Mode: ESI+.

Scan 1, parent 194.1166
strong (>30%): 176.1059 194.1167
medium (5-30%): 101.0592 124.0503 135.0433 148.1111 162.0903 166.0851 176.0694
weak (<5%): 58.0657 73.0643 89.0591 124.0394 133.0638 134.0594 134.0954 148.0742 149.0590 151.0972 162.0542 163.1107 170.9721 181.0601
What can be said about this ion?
Composition C11H16NO2+; not identified further. Confidence 1.00. Retention 140 s.
Peak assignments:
  58.0657 C3H8N+
  73.0643 C4H9O+
  101.0592 C5H9O2+
  124.0394 C6H6NO2+
  124.0503 C7H8O2+•
  133.0638 C9H9O+
  134.0594 C8H8NO+
  134.0954 C9H12N+
  135.0433 C8H7O2+
  148.0742 C9H10NO+
  148.1111 C10H14N+
  149.0590 C9H9O2+
  162.0903 C10H12NO+
  166.0851 C9H12NO2+
  176.1059 C11H14NO+
  194.1167 C11H16NO2+ (precursor)

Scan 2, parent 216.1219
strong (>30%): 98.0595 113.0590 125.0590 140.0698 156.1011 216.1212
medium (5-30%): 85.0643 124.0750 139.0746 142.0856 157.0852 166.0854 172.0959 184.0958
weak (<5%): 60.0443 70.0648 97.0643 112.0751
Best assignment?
Composition C10H18NO4+; not identified further. Confidence 1.00. Retention 142 s.
Peak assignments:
  60.0443 C2H6NO+
  70.0648 C4H8N+
  85.0643 C5H9O+
  97.0643 C6H9O+
  98.0595 C5H8NO+
  112.0751 C6H10NO+
  113.0590 C6H9O2+
  124.0750 C7H10NO+
  125.0590 C7H9O2+
  139.0746 C8H11O2+
  140.0698 C7H10NO2+
  142.0856 C7H12NO2+
  156.1011 C8H14NO2+
  157.0852 C8H13O3+
  166.0854 C9H12NO2+
  172.0959 C8H14NO3+
  184.0958 C9H14NO3+
  216.1212 C10H18NO4+ (precursor)

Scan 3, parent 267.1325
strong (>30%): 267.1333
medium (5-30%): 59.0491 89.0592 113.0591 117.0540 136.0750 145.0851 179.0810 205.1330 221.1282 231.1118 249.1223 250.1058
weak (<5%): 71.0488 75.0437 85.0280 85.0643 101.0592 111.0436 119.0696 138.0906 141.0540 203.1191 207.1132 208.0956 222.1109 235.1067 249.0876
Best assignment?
Ion C13H19N2O4+, likely [M+H]+ of C13H18N2O4; structure open. Confidence 0.71. Retention 142 s.
Chance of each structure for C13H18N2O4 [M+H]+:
  jenamidine B, CC(=CC(C)O)C1=CC(=O)N2CCCC(=O)C2(O)N1 19%
  Jenamidine C, CCC=C(CO)C1=CC(=O)N2CCCC(=O)C2(O)N1 10%
  CCC=C(CO)C(=O)NC1=CC(=O)C2(O)CCCN12 5%
  2-(4-aminobutanoylamino)-3-(4-hydroxyphenyl)propanoic acid, NCCCC(=O)NC(Cc1ccc(O)cc1)C(=O)O 5%
  CC(CC(N)=O)NC(Cc1ccc(O)cc1)C(=O)O 4%
  not listed 57%
Peak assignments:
  59.0491 C3H7O+
  71.0488 C4H7O+
  75.0437 C3H7O2+
  85.0280 C4H5O2+
  85.0643 C5H9O+
  89.0592 C4H9O2+
  101.0592 C5H9O2+
  111.0436 C6H7O2+
  113.0591 C6H9O2+
  117.0540 C5H9O3+
  119.0696 C5H11O3+
  136.0750 C8H10NO+
  138.0906 C8H12NO+
  141.0540 C7H9O3+
  145.0851 C7H13O3+
  179.0810 C9H11N2O2+
  205.1330 C12H17N2O+
  208.0956 C11H14NO3+
  221.1282 C12H17N2O2+
  222.1109 C12H16NO3+
  231.1118 C13H15N2O2+
  235.1067 C12H15N2O3+
  249.1223 C13H17N2O3+
  250.1058 C13H16NO4+
  267.1333 C13H19N2O4+ (precursor)

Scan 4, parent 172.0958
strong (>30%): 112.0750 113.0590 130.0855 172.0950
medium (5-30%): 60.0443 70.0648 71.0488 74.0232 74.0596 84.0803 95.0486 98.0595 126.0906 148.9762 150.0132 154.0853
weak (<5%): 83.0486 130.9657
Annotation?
Composition C8H14NO3+; not identified further. Confidence 1.00. May be an in-source fragment of scan 2. Retention 144 s.
Peak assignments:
  60.0443 C2H6NO+
  70.0648 C4H8N+
  71.0488 C4H7O+
  74.0232 C2H4NO2+
  74.0596 C3H8NO+
  83.0486 C5H7O+
  84.0803 C5H10N+
  95.0486 C6H7O+
  98.0595 C5H8NO+
  112.0750 C6H10NO+
  113.0590 C6H9O2+
  126.0906 C7H12NO+
  130.0855 C6H12NO2+
  154.0853 C8H12NO2+
  172.0950 C8H14NO3+ (precursor)

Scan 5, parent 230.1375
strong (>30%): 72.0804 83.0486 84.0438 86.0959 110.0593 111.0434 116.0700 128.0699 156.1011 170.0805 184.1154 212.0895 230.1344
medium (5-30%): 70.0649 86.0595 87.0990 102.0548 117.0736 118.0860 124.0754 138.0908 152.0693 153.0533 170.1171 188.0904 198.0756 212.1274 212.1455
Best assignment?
Ion C11H20NO4+, likely [M+H]+ of C11H19NO4; structure open. Class: Carboxylic acids and derivatives. Confidence 0.96. Retention 145 s.
Peak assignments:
  70.0649 C4H8N+
  72.0804 C4H10N+
  83.0486 C5H7O+
  84.0438 C4H6NO+
  86.0595 C4H8NO+
  86.0959 C5H12N+
  102.0548 C4H8NO2+
  110.0593 C6H8NO+
  111.0434 C6H7O2+
  116.0700 C5H10NO2+
  118.0860 C5H12NO2+
  124.0754 C7H10NO+
  128.0699 C6H10NO2+
  138.0908 C8H12NO+
  152.0693 C8H10NO2+
  153.0533 C8H9O3+
  156.1011 C8H14NO2+
  170.0805 C8H12NO3+
  170.1171 C9H16NO2+
  188.0904 C8H14NO4+
  212.1274 C11H18NO3+

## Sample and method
Source given for the study: environmental samples
Study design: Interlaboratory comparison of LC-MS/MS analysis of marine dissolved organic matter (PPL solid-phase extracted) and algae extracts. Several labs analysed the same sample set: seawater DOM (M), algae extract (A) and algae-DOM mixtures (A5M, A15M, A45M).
Method: laboratory 30
Material: algae extract 5% in marine DOM
Extract: PPL solid-phase extraction
Data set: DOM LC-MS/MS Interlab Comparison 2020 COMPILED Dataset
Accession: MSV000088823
